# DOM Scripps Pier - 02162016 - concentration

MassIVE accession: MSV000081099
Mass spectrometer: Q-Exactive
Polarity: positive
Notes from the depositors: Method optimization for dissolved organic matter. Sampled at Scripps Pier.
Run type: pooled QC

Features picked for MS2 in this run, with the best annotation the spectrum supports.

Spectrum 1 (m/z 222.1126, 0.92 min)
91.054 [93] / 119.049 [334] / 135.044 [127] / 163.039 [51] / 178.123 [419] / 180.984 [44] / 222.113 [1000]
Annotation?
Ion formula C12H16NO3+; adduct and structure open.
Annotated peaks: m/z 91.054 C7H7+ (C5H9NO3 lost) | m/z 119.049 C8H7O+ (C4H9NO2 lost) | m/z 135.044 C8H7O2+ (C4H9NO lost) | m/z 163.039 C9H7O3+ (C3H9N lost) | m/z 178.123 C11H16NO+ (CO2 lost) | m/z 222.113 precursor

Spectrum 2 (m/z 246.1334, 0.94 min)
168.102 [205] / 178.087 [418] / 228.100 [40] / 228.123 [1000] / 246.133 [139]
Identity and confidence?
C11H20NO5+; most likely C11H19NO5 as [M+H]+. No structure assigned.
Annotated peaks: m/z 168.102 C9H14NO2+ (C2H6O3 lost) | m/z 178.087 C10H12NO2+ (CH8O3 lost) | m/z 228.123 C11H18NO4+ (H2O lost) | m/z 246.133 precursor

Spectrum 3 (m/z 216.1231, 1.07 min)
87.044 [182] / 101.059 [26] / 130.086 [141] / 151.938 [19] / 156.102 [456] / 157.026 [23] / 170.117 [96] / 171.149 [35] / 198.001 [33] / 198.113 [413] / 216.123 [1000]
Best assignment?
C10H18NO4+; most likely C10H17NO4 as [M+H]+. No structure assigned.
Annotated peaks: m/z 87.044 C4H7O2+ (C6H11NO2 lost) | m/z 101.059 C5H9O2+ (C5H9NO2 lost) | m/z 130.086 C6H12NO2+ (C4H6O2 lost) | m/z 156.102 C8H14NO2+ (C2H4O2 lost) | m/z 170.117 C9H16NO2+ (CH2O2 lost) | m/z 198.113 C10H16NO3+ (H2O lost) | m/z 216.123 precursor

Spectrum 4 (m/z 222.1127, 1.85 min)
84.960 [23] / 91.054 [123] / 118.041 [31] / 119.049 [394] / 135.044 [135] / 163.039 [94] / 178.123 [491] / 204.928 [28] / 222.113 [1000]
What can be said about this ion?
Ion formula C12H16NO3+; adduct and structure open.
Annotated peaks: m/z 91.054 C7H7+ (C5H9NO3 lost) | m/z 119.049 C8H7O+ (C4H9NO2 lost) | m/z 135.044 C8H7O2+ (C4H9NO lost) | m/z 163.039 C9H7O3+ (C3H9N lost) | m/z 178.123 C11H16NO+ (CO2 lost) | m/z 222.113 precursor

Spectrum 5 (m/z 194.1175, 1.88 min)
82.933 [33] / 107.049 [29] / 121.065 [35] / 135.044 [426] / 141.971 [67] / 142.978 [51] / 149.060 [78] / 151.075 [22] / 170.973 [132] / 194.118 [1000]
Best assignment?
Ion formula C11H16NO2+; adduct and structure open. This ion alone may not settle the call.
Annotated peaks: m/z 107.049 C7H7O+ (C4H9NO lost) | m/z 121.065 C8H9O+ (C3H7NO lost) | m/z 135.044 C8H7O2+ (C3H9N lost) | m/z 149.060 C9H9O2+ (C2H7N lost) | m/z 151.075 C9H11O2+ (C2H5N lost) | m/z 194.118 precursor

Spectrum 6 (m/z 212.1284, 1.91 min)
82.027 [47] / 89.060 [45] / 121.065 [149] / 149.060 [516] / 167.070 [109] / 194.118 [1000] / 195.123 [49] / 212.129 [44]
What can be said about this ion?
C11H18NO3+; most likely C11H17NO3 as [M+H]+. No structure assigned.
Annotated peaks: m/z 121.065 C8H9O+ (C3H9NO2 lost) | m/z 149.060 C9H9O2+ (C2H9NO lost) | m/z 167.070 C9H11O3+ (C2H7N lost) | m/z 194.118 C11H16NO2+ (H2O lost) | m/z 212.129 precursor
Ranked candidates for C11H17NO3 [M+H]+: Dioxethedrin, CCNC(C)C(O)c1ccc(O)c(O)c1 (0.27) | something else (0.73)

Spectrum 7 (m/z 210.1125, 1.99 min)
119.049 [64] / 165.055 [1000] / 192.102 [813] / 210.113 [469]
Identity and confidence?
C11H16NO3+; most likely C11H15NO3 as [M+H]+. No structure assigned.
Annotated peaks: m/z 119.049 C8H7O+ (C3H9NO2 lost) | m/z 165.055 C9H9O3+ (C2H7N lost) | m/z 192.102 C11H14NO2+ (H2O lost) | m/z 210.113 precursor

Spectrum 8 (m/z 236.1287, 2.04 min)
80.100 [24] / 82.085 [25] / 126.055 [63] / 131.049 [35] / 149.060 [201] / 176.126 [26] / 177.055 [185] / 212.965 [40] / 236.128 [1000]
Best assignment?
Ion formula C13H18NO3+; adduct and structure open.
Annotated peaks: m/z 126.055 C6H8NO2+ (C7H10O lost) | m/z 131.049 C9H7O+ (C4H11NO2 lost) | m/z 149.060 C9H9O2+ (C4H9NO lost) | m/z 177.055 C10H9O3+ (C3H9N lost) | m/z 236.128 precursor

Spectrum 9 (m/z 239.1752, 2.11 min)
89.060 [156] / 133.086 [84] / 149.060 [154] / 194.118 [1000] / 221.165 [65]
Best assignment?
C13H23N2O2+; most likely C13H22N2O2 as [M+H]+. No structure assigned.
Annotated peaks: m/z 194.118 C11H16NO2+ (C2H7N lost) | m/z 221.165 C13H21N2O+ (H2O lost)
Ranked candidates for C13H22N2O2 [M+H]+: CN(C)Cc1cc(CO)cc(CN(C)C)c1O (in silico) (0.08) | 2,6-bis[(dimethylamino)methyl]-4-methoxyphenol, COc1cc(CN(C)C)c(O)c(CN(C)C)c1 (0.06) | CN(C)Cc1cc(CO)c(O)c(CN(C)C)c1 (in silico) (0.05) | something else (0.81)

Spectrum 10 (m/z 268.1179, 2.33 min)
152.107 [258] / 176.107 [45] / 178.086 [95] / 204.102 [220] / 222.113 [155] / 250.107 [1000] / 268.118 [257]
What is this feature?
C13H18NO5+; most likely C13H17NO5 as [M+H]+. No structure assigned.
Annotated peaks: m/z 152.107 C9H14NO+ (C4H4O4 lost) | m/z 176.107 C11H14NO+ (C2H4O4 lost) | m/z 178.086 C10H12NO2+ (C3H6O3 lost) | m/z 204.102 C12H14NO2+ (CH2O2 + H2O lost) | m/z 222.113 C12H16NO3+ (CH2O2 lost) | m/z 250.107 C13H16NO4+ (H2O lost) | m/z 268.118 precursor

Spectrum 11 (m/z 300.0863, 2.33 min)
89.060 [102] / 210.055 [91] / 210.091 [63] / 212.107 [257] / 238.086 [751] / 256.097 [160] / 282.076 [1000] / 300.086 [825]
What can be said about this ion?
C16H14NO5+; most likely C16H13NO5 as [M+H]+. No structure assigned.
Annotated peaks: m/z 210.055 C13H8NO2+ (C3H6O3 lost) | m/z 210.091 C14H12NO+ (C2H2O4 lost) | m/z 212.107 C14H14NO+ (C2O4 lost) | m/z 238.086 C15H12NO2+ (CH2O3 lost) | m/z 256.097 C15H14NO3+ (CO2 lost) | m/z 282.076 C16H12NO4+ (H2O lost) | m/z 300.086 precursor

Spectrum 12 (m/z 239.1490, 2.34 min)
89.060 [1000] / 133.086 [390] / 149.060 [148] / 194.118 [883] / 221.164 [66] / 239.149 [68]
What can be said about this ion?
Ion formula C10H23O6+; adduct and structure open. Likely class: Organooxygen compounds. Possibly formed in the source.
Annotated peaks: m/z 89.060 C4H9O2+ (C6H14O4 lost) | m/z 133.086 C6H13O3+ (C4H10O3 lost) | m/z 239.149 precursor

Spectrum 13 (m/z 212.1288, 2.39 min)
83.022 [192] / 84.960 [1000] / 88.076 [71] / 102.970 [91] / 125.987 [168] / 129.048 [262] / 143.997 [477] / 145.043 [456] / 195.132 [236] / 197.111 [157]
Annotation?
Unknown.

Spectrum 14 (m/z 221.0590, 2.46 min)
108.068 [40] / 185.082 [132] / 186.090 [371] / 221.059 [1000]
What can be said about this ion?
C10H10ClN4+; most likely C10H9ClN4 as [M+H]+. No structure assigned.
Annotated peaks: m/z 108.068 C6H8N2+• | m/z 185.082 C10H9N4+ (HCl lost) | m/z 186.090 C10H10N4+• | m/z 221.059 precursor
Ranked candidates for C10H9ClN4 [M+H]+: 4-N-(6-chloropyridazin-3-yl)benzene-1,4-diamine, Nc1ccc(Nc2ccc(Cl)nn2)cc1 (0.29) | 4-N-(5-chloropyrimidin-2-yl)benzene-1,4-diamine, Nc1ccc(Nc2ncc(Cl)cn2)cc1 (0.04) | Nc1ccc(Nc2nccc(Cl)n2)cc1 (in silico) (0.03) | something else (0.64)

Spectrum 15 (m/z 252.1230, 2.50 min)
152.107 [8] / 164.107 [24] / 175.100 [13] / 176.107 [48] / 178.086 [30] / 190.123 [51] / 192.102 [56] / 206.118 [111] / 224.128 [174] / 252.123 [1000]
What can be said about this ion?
C13H18NO4+; most likely C13H17NO4 as [M+H]+. No structure assigned.
Annotated peaks: m/z 152.107 C9H14NO+ (C4H4O3 lost) | m/z 164.107 C10H14NO+ (C3H4O3 lost) | m/z 176.107 C11H14NO+ (C2H4O3 lost) | m/z 178.086 C10H12NO2+ (C3H6O2 lost) | m/z 190.123 C12H16NO+ (CH2O3 lost) | m/z 192.102 C11H14NO2+ (C2H4O2 lost) | m/z 206.118 C12H16NO2+ (CH2O2 lost) | m/z 224.128 C12H18NO3+ (CO lost) | m/z 252.123 precursor

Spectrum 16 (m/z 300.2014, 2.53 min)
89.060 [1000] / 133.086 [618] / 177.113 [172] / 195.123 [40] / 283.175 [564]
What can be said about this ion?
Best structure, with high confidence: Hexaethylene glycol, OCCOCCOCCOCCOCCOCCO (C12H26O7, [M+NH4]+). Likely class: Organooxygen compounds.
Annotated peaks: m/z 89.060 C4H9O2+ | m/z 133.086 C6H13O3+ (C6H17NO4 lost) | m/z 195.123 C8H19O5+ (C4H11NO2 lost) | m/z 283.175 C12H27O7+ (NH3 lost)
Ranked candidates for C12H26O7 [M+NH4]+: Hexaethylene glycol, OCCOCCOCCOCCOCCOCCO (0.95) | something else (0.05)

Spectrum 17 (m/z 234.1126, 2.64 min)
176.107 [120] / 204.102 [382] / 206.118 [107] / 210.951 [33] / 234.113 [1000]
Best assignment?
C13H16NO3+; most likely C13H15NO3 as [M+H]+. No structure assigned.
Annotated peaks: m/z 176.107 C11H14NO+ (C2H2O2 lost) | m/z 204.102 C12H14NO2+ (CH2O lost) | m/z 206.118 C12H16NO2+ (CO lost) | m/z 234.113 precursor

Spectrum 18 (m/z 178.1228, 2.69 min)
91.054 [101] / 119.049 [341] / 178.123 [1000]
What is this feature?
Ion formula C11H16NO+; adduct and structure open.
Annotated peaks: m/z 91.054 C7H7+ (C4H9NO lost) | m/z 119.049 C8H7O+ (C3H9N lost) | m/z 178.123 precursor
Ranked candidates for C11H16NO [M]+: trimethyl(phenacyl)azanium, C[N+](C)(C)CC(=O)c1ccccc1 (0.51) | something else (0.49)

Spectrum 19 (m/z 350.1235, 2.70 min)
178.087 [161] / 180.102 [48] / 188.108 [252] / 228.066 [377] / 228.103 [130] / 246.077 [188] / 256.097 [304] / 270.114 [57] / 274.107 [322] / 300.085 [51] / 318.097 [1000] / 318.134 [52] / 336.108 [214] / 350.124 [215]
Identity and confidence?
Ion formula C17H20NO7+; adduct and structure open.
Annotated peaks: m/z 178.087 C10H12NO2+ (C7H8O5 lost) | m/z 180.102 C10H14NO2+ (C7H6O5 lost) | m/z 188.108 C12H14NO+ (C5H6O6 lost) | m/z 228.066 C13H10NO3+ (C4H10O4 lost) | m/z 228.103 C14H14NO2+ (C3H6O5 lost) | m/z 246.077 C13H12NO4+ (C4H8O3 lost) | m/z 256.097 C15H14NO3+ (C2H6O4 lost) | m/z 274.107 C15H16NO4+ (C2H4O3 lost) | m/z 318.097 C16H16NO6+ (CH4O lost) | m/z 336.108 C16H18NO7+ (CH2 lost) | m/z 350.124 precursor

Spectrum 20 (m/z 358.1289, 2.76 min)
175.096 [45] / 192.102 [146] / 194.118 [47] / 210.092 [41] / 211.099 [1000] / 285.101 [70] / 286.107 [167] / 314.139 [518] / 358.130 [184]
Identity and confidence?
Formula C19H19NO6 ([M+H]+), rings plus double bonds: 11. No structure assigned.
Annotated peaks: m/z 192.102 C11H14NO2+ (C8H6O4 lost) | m/z 194.118 C11H16NO2+ (C8H4O4 lost) | m/z 210.092 C14H12NO+ (C5H8O5 lost) | m/z 211.099 C14H13NO+• | m/z 286.107 C16H16NO4+ (C3H4O2 lost) | m/z 314.139 C18H20NO4+ (CO2 lost) | m/z 358.130 precursor

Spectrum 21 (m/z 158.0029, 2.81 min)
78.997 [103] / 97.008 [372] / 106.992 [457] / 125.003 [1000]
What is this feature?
Unassigned.

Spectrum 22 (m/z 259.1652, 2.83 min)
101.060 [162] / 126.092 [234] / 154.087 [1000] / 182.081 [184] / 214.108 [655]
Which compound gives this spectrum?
Ion formula C12H23N2O4+; adduct and structure open.
Annotated peaks: m/z 101.060 C5H9O2+ (C7H14N2O2 lost) | m/z 126.092 C7H12NO+ (C5H11NO3 lost) | m/z 154.087 C8H12NO2+ (C4H11NO2 lost) | m/z 182.081 C9H12NO3+ (C3H11NO lost) | m/z 214.108 C10H16NO4+ (C2H7N lost)

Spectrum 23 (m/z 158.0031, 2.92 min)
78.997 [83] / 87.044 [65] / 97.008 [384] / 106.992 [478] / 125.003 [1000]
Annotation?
Unknown.

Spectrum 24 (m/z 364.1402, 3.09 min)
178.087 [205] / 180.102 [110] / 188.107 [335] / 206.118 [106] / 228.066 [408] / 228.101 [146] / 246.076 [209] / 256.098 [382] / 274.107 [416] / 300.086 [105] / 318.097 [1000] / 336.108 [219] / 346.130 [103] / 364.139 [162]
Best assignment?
C18H22NO7+; most likely C18H21NO7 as [M+H]+. No structure assigned.
Annotated peaks: m/z 178.087 C10H12NO2+ (C8H10O5 lost) | m/z 180.102 C10H14NO2+ (C8H8O5 lost) | m/z 188.107 C12H14NO+ (C6H8O6 lost) | m/z 206.118 C12H16NO2+ (C6H6O5 lost) | m/z 228.066 C13H10NO3+ (C5H12O4 lost) | m/z 246.076 C13H12NO4+ (C5H10O3 lost) | m/z 256.098 C15H14NO3+ (C3H8O4 lost) | m/z 274.107 C15H16NO4+ (C3H6O3 lost) | m/z 300.086 C16H14NO5+ (C2H8O2 lost) | m/z 318.097 C16H16NO6+ (C2H6O lost) | m/z 336.108 C16H18NO7+ (C2H4 lost) | m/z 346.130 C18H20NO6+ (H2O lost) | m/z 364.139 precursor

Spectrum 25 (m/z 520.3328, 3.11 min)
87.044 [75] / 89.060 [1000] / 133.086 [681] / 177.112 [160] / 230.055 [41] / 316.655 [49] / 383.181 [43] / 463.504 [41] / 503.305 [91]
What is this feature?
[M+NH4]+ of undecaethylene glycol (C22H46O12); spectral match. OCCOCCOCCOCCOCCOCCOCCOCCOCCOCCOCCO Isomers are not excluded. Belongs to Organooxygen compounds.
Annotated peaks: m/z 87.044 C4H7O2+ | m/z 89.060 C4H9O2+ | m/z 133.086 C6H13O3+ | m/z 177.112 C8H17O4+ | m/z 503.305 C22H47O12+ (NH3 lost)

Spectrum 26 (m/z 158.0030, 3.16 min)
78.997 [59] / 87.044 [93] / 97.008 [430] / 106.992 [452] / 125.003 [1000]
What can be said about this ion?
Unassigned.

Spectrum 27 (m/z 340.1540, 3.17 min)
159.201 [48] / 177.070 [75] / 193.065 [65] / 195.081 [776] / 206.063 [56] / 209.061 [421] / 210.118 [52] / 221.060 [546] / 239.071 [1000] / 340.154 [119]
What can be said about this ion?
Ion formula C20H22NO4+; adduct and structure open.
Annotated peaks: m/z 177.070 C14H9+ (C6H13NO4 lost) | m/z 193.065 C14H9O+ (C6H13NO3 lost) | m/z 195.081 C14H11O+ (C6H11NO3 lost) | m/z 209.061 C14H9O2+ (C6H13NO2 lost) | m/z 221.060 C15H9O2+ (C5H13NO2 lost) | m/z 239.071 C15H11O3+ (C5H11NO lost) | m/z 340.154 precursor

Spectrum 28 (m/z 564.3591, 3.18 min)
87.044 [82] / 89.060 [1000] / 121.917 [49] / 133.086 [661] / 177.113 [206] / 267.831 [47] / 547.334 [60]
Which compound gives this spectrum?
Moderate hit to dodecaethylene glycol, OCCOCCOCCOCCOCCOCCOCCOCCOCCOCCOCCOCCO; C24H50O13 as [M+NH4]+. The formula is firmer than the structure. Compound class: Organic oxygen compounds > Organooxygen compounds.
Annotated peaks: m/z 87.044 C4H7O2+ | m/z 89.060 C4H9O2+ | m/z 133.086 C6H13O3+ | m/z 177.113 C8H17O4+ | m/z 547.334 C24H51O13+ (NH3 lost)

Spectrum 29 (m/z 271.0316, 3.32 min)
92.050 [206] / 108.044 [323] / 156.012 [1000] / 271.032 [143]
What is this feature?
[M+H]+, C9H10N4O2S2, Cc1nnc(NS(=O)(=O)c2ccc(N)cc2)s1, sulfamethizole [level 2] A positional isomer or stereoisomer could give the same spectrum. Compound class: Benzene and substituted derivatives.
Annotated peaks: m/z 92.050 C6H6N+ (C3H5N3O2S2 lost) | m/z 108.044 C6H6NO+ (C3H5N3OS2 lost) | m/z 156.012 C6H6NO2S+ (C3H5N3S lost) | m/z 271.032 precursor

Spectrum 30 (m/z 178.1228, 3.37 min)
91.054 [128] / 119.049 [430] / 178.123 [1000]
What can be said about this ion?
Ion formula C11H16NO+; adduct and structure open.
Annotated peaks: m/z 91.054 C7H7+ (C4H9NO lost) | m/z 119.049 C8H7O+ (C3H9N lost) | m/z 178.123 precursor
Ranked candidates for C11H16NO [M]+: trimethyl(phenacyl)azanium, C[N+](C)(C)CC(=O)c1ccccc1 (0.15) | (2-formylphenyl)methyl-trimethylazanium, C[N+](C)(C)Cc1ccccc1C=O (0.05) | something else (0.80)

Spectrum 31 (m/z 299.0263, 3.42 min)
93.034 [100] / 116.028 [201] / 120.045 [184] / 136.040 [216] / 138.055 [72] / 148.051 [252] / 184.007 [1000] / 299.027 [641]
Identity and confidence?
C10H11N4O3S2+; most likely C10H10N4O3S2 as [M+H]+. No structure assigned. Likely class: Benzene and substituted derivatives.
Annotated peaks: m/z 93.034 C6H5O+ | m/z 116.028 C3H6N3S+ (C7H5NO3S lost) | m/z 120.045 C7H6NO+ (C3H5N3O2S2 lost) | m/z 136.040 C7H6NO2+ (C3H5N3OS2 lost) | m/z 138.055 C7H8NO2+ (C3H3N3OS2 lost) | m/z 148.051 C7H6N3O+ (C3H5NO2S2 lost) | m/z 184.007 C7H6NO3S+ (C3H5N3S lost) | m/z 299.027 precursor
Ranked candidates for C10H10N4O3S2 [M+H]+: Cc1nnc(NS(=O)(=O)c2ccc(NC=O)cc2)s1 (in silico) (0.22) | something else (0.78)

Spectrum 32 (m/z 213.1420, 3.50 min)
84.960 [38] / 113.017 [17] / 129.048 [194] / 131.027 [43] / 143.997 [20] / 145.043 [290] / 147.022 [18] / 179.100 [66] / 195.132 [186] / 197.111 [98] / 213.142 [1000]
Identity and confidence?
Unassigned.

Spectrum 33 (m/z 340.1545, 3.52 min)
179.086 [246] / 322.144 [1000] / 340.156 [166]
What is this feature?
C20H22NO4+; most likely C20H21NO4 as [M+H]+. No structure assigned.
Annotated peaks: m/z 179.086 C14H11+ (C6H11NO4 lost) | m/z 322.144 C20H20NO3+ (H2O lost) | m/z 340.156 precursor
Ranked candidates for C20H21NO4 [M+H]+: 5-(9H-fluoren-9-ylmethoxycarbonylamino)pentanoic acid, O=C(O)CCCCNC(=O)OCC1c2ccccc2-c2ccccc21 (0.09) | 5-amino-6-(9H-fluoren-9-ylmethoxy)-6-oxohexanoic acid, NC(CCCC(=O)O)C(=O)OCC1c2ccccc2-c2ccccc21 (0.04) | something else (0.87)
